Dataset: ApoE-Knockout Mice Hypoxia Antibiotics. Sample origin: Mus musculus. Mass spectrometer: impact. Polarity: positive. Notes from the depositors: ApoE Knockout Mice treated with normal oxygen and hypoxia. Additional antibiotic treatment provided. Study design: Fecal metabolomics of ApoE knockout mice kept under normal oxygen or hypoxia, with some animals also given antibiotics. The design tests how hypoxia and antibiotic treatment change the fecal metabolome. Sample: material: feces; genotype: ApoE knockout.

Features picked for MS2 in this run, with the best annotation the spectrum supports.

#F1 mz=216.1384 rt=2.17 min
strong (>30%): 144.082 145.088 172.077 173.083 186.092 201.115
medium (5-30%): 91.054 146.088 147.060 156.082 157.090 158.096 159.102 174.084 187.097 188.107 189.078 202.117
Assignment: The ion is C14H18NO+.

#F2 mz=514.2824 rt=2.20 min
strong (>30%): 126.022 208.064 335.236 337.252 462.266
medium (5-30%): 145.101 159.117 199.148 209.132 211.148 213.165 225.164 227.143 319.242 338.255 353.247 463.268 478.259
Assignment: Level 3: related to the [M+H-2H2O]+ ion of Taurocholic acid, CC(CCC(=O)NCCS(=O)(=O)O)C1CCC2C3C(O)CC4CC(O)CCC4(C)C3CC(O)C12C, with +H2O2 (+34.0055 Da). That gives C26H44NO7S+. Probably two hydroxyls across a double bond; the site is not known. The formula is firmer than the structure.

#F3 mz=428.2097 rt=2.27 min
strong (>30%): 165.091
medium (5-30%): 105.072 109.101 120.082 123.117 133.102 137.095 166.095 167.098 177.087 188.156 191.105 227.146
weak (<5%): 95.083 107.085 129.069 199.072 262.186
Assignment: The ion is C21H34NO6S+.

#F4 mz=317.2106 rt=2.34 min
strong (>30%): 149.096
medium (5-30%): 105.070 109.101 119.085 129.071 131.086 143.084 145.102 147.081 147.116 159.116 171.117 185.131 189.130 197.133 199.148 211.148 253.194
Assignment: The ion is C20H29O3+.

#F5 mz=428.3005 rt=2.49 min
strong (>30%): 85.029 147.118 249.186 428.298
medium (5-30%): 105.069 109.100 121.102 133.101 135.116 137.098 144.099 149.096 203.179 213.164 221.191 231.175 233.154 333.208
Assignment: The ion is C23H42NO6+.

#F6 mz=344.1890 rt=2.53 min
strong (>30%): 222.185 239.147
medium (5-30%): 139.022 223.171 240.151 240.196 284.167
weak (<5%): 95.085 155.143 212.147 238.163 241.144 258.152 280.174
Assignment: Best ion formula, uncertain: C17H30NO4S+.
